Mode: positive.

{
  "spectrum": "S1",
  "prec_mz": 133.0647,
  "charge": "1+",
  "peaks": [[69.9539, 2], [86.0964, 5], [91.0543, 5, "C7H7+"], [105.0699, 33, "C8H9+"], [106.0655, 1], [106.0734, 2], [131.0854, 2], [133.0648, 100, "C9H9O+ (precursor)"]]
}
C9H8O, seen as [M+H]+. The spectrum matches cinnamaldehyde, O=CC=Cc1ccccc1 (MSI level 2). Eluted at 3.6 min.

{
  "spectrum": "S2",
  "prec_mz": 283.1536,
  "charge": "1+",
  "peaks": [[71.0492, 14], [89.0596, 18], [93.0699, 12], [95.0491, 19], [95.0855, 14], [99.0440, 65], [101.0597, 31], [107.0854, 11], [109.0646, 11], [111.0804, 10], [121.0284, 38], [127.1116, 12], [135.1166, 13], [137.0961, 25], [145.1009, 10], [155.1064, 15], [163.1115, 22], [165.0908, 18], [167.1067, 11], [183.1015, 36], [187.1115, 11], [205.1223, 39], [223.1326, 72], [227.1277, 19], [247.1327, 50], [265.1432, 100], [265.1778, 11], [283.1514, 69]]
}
No annotation. Eluted at 3.8 min.

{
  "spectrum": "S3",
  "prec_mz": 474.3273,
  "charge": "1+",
  "peaks": [[69.0699, 7], [73.0648, 6, "C4H9O+"], [87.0440, 6, "C4H7O2+"], [87.0804, 23, "C5H11O+"], [89.0596, 100, "C4H9O2+"], [107.0703, 3], [117.0909, 6], [131.0703, 2, "C6H11O3+"], [131.1066, 35, "C7H15O2+"], [133.0858, 51, "C6H13O3+"], [175.1326, 16, "C9H19O3+"], [177.1120, 18, "C8H17O4+"], [221.1380, 4, "C10H21O5+"], [457.3004, 21, "C21H45O10+"], [458.3041, 3], [474.3265, 5, "C21H48NO10+ (precursor)"]]
}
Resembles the [M+NH4]+ spectrum of undecaethylene glycol (OCCOCCOCCOCCOCCOCCOCCOCCOCCOCCOCCO, m/z 520.3328); the precursor differs by -CH2O2. Formula C21H44O10, [M+NH4]+. Treat the relationship as a lead only. Eluted at 3.8 min.

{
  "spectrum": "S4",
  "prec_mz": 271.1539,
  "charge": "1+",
  "peaks": [[81.0699, 6, "C6H9+"], [95.0855, 9, "C7H11+"], [97.0648, 5, "C6H9O+"], [99.0440, 11, "C5H7O2+"], [119.0492, 7, "C8H7O+"], [121.0649, 6, "C8H9O+"], [123.0803, 8, "C8H11O+"], [125.0596, 10, "C7H9O2+"], [151.0752, 12, "C9H11O2+"], [157.1010, 6, "C12H13+"], [165.0697, 16], [175.1115, 8, "C12H15O+"], [179.1065, 9, "C11H15O2+"], [183.0804, 23, "C13H11O+"], [189.1274, 11, "C13H17O+"], [193.0641, 7], [193.1223, 20, "C12H17O2+"], [199.1115, 6, "C14H15O+"], [207.1380, 13, "C13H19O2+"], [211.0753, 26], [217.1223, 31, "C14H17O2+"], [221.0595, 8], [231.0989, 6], [235.1327, 100, "C14H19O3+"], [236.1363, 10], [239.0703, 5], [253.1430, 22, "C14H21O4+"], [271.1520, 11, "C14H23O5+ (precursor)"]]
}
Ion formula C14H23O5+; adduct and structure open. This ion alone may not settle the call. Estimated probability 0.98. Eluted at 3.7 min.

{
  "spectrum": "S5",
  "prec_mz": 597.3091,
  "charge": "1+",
  "peaks": [[81.0335, 1, "C5H5O+"], [85.0283, 1, "C4H5O2+"], [167.0701, 3, "C9H11O3+"], [173.0596, 4, "C11H9O2+"], [190.0624, 1, "C11H10O3+•"], [203.0704, 1, "C12H11O3+"], [205.0858, 12, "C12H13O3+"], [217.0859, 3, "C13H13O3+"], [235.0963, 3, "C13H15O4+"], [247.0965, 1, "C14H15O4+"], [265.1069, 4, "C14H17O5+"], [330.1097, 1], [383.1479, 1], [401.1589, 1], [551.3032, 2, "C24H48NaO12+"], [597.3080, 100, "C25H50NaO14+ (precursor)"]]
}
C25H50NaO14+; most likely C25H50O14 as [M+Na]+. No structure assigned. Likely class: Carboxylic acids and derivatives. This ion alone may not settle the call. Estimated probability 0.91. Eluted at 3.5 min.

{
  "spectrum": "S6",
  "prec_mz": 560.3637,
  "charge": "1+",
  "peaks": [[73.0284, 4, "C3H5O2+"], [73.0648, 3], [87.0440, 30, "C4H7O2+"], [89.0596, 100, "C4H9O2+"], [90.0630, 3], [107.0702, 3], [117.0909, 2], [130.0863, 3], [131.0703, 7, "C6H11O3+"], [133.0858, 51, "C6H13O3+"], [175.0965, 4, "C8H15O4+"], [177.1121, 14, "C8H17O4+"], [560.3638, 3, "C25H54NO12+ (precursor)"]]
}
C25H54NO12+; most likely C25H50O12 as [M+NH4]+. No structure assigned. Estimated probability 0.98. Eluted at 4.2 min.
Structure candidates for C25H50O12 [M+NH4]+, most likely first: C=CCOCCOCCOCCOCCOCCOCCOCCOCCOCCOCCOCCO (44%); CC(C)(C)OC(=O)CCOCCOCCOCCOCCOCCOCCOCCOCCOCCO (5%); C=C(C)OCCOCCOCCOCCOCCOCCOCCOCCOCCOCCOCCO (in silico) (3%); other (48%)

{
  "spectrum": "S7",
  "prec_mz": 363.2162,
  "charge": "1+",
  "peaks": [[59.0494, 5], [85.0284, 5], [93.0698, 4, "C7H9+"], [95.0855, 5], [97.0648, 12, "C6H9O+"], [99.0440, 6], [107.0856, 5], [109.0647, 8, "C7H9O+"], [121.0648, 43, "C8H9O+"], [123.0804, 8, "C8H11O+"], [135.0806, 7, "C9H11O+"], [145.1010, 7, "C11H13+"], [147.1168, 6, "C11H15+"], [157.1008, 5, "C12H13+"], [163.1116, 5, "C11H15O+"], [167.0702, 34], [173.0960, 5, "C12H13O+"], [175.1114, 5, "C12H15O+"], [187.1118, 5, "C13H15O+"], [241.1584, 5, "C17H21O+"], [267.1746, 12, "C19H23O+"], [269.1897, 7, "C19H25O+"], [297.1849, 7, "C20H25O2+"], [309.1845, 15, "C21H25O2+"], [318.1093, 5], [327.1945, 19, "C21H27O3+"], [345.2060, 11, "C21H29O4+"], [363.2167, 100, "C21H31O5+ (precursor)"]]
}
Formula C21H30O5, ion [M+H]+. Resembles Hydrocortisone (CC12CCC(=O)C=C1CCC1C2C(O)CC2(C)C1CCC2(O)C(=O)CO) but not peak for peak; possibly an isomer. Eluted at 4.1 min.

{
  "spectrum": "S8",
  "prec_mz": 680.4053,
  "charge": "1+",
  "peaks": [[73.0284, 100, "C3H5O2+"], [73.0648, 3], [87.0440, 9, "C4H7O2+"], [89.0596, 62, "C4H9O2+"], [117.0546, 3], [117.0910, 3], [131.0702, 3], [133.0858, 40, "C6H13O3+"], [161.0808, 3], [175.0964, 2], [177.1120, 14, "C8H17O4+"], [205.1068, 11, "C9H17O5+"], [221.1378, 2], [249.1326, 2], [663.3796, 3], [680.4116, 3, "C29H62NO16+ (precursor)"]]
}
C29H62NO16+; most likely C29H58O16 as [M+NH4]+. No structure assigned. Estimated probability 0.91. Eluted at 3.7 min.
Structure candidates for C29H58O16 [M+NH4]+, most likely first: O=COCCOCCOCCOCCOCCOCCOCCOCCOCCOCCOCCOCCOCCOCCO (in silico) (18%); O=C(O)CCOCCOCCOCCOCCOCCOCCOCCOCCOCCOCCOCCOCCOCCO (7%); COC(=O)COCCOCCOCCOCCOCCOCCOCCOCCOCCOCCOCCOCCOCCO (4%); other (71%)

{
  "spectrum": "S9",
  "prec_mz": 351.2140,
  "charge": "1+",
  "peaks": [[99.0441, 1, "C5H7O2+"], [103.0390, 2, "C4H7O3+"], [167.0679, 1, "C7H12NaO3+"], [207.1359, 1, "C11H20NaO2+"], [235.0940, 3, "C11H16NaO4+"], [251.1263, 1], [293.1365, 1, "C14H22NaO5+"], [293.1722, 4, "C15H26NaO4+"], [333.1700, 1], [333.2041, 6, "C18H30NaO4+"], [334.2071, 1], [351.2140, 100, "C18H32NaO5+ (precursor)"]]
}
C18H32NaO5+; most likely C18H32O5 as [M+Na]+. No structure assigned. Estimated probability 0.98. Eluted at 3.8 min.

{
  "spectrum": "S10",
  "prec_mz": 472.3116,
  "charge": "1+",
  "peaks": [[73.0285, 4], [73.0648, 2], [87.0441, 24, "C4H7O2+"], [89.0597, 100, "C4H9O2+"], [90.0630, 3], [107.0703, 3], [130.0863, 3], [131.0703, 7, "C6H11O3+"], [133.0859, 57, "C6H13O3+"], [134.0893, 2], [175.0965, 5, "C8H15O4+"], [177.1121, 15, "C8H17O4+"], [221.1381, 2], [472.3148, 2, "C21H46NO10+ (precursor)"]]
}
C21H46NO10+; most likely C21H42O10 as [M+NH4]+. No structure assigned. Likely class: Organooxygen compounds. Estimated probability 0.91. Eluted at 4.0 min.
Structure candidates for C21H42O10 [M+NH4]+, most likely first: C=C(C)OCCOCCOCCOCCOCCOCCOCCOCCOCCO (in silico) (8%); CC1(C)OCCOCCOCCOCCOCCOCCOCCOCCOCCO1 (in silico) (4%); other (88%)

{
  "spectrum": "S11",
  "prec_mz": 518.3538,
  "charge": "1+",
  "peaks": [[69.0700, 6], [73.0648, 6, "C4H9O+"], [87.0440, 9, "C4H7O2+"], [87.0804, 22, "C5H11O+"], [89.0596, 100, "C4H9O2+"], [90.0630, 2], [99.0441, 2], [107.0703, 3], [117.0909, 7, "C6H13O2+"], [131.0705, 3, "C6H11O3+"], [131.1066, 30, "C7H15O2+"], [133.0859, 46, "C6H13O3+"], [137.0598, 3], [151.0391, 3], [175.1329, 13, "C9H19O3+"], [177.1121, 18, "C8H17O4+"], [221.1378, 3, "C10H21O5+"], [501.3276, 12, "C23H49O11+"], [518.3536, 4, "C23H52NO11+ (precursor)"]]
}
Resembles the [M+NH4]+ spectrum of dodecaethylene glycol (OCCOCCOCCOCCOCCOCCOCCOCCOCCOCCOCCOCCO, m/z 564.3590); the precursor differs by -CH2O2. So [M+NH4]+ of C23H48O11. The scaffold is a hypothesis. Eluted at 3.9 min.

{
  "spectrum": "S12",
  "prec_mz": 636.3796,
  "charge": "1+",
  "peaks": [[73.0284, 100, "C3H5O2+"], [73.0648, 2], [87.0440, 8, "C4H7O2+"], [89.0596, 59, "C4H9O2+"], [117.0546, 3], [131.0704, 3], [133.0859, 37, "C6H13O3+"], [161.0809, 2], [175.0964, 2], [177.1120, 13, "C8H17O4+"], [205.1070, 10, "C9H17O5+"], [221.1381, 2], [249.1330, 2], [591.3580, 2], [619.3536, 3], [636.3820, 3, "C27H58NO15+ (precursor)"]]
}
C27H58NO15+; most likely C27H54O15 as [M+NH4]+. No structure assigned. Estimated probability 0.98. Eluted at 3.6 min.
Structure candidates for C27H54O15 [M+NH4]+, most likely first: O=C(O)CCOCCOCCOCCOCCOCCOCCOCCOCCOCCOCCOCCOCCO (16%); O=COCCOCCOCCOCCOCCOCCOCCOCCOCCOCCOCCOCCOCCO (in silico) (11%); COC(=O)COCCOCCOCCOCCOCCOCCOCCOCCOCCOCCOCCOCCO (7%); other (66%)

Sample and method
Source given for the study: built environment
Mass spectrometer: Q Exactive
Study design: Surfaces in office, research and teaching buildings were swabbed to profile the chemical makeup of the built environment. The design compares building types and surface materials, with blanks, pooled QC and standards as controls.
Run details: method: C18 positive ESI Q Exactive Plus; setting: research building; material: metal surface swab; extract: 50% ethanol; surface location: building_door_handle
Study: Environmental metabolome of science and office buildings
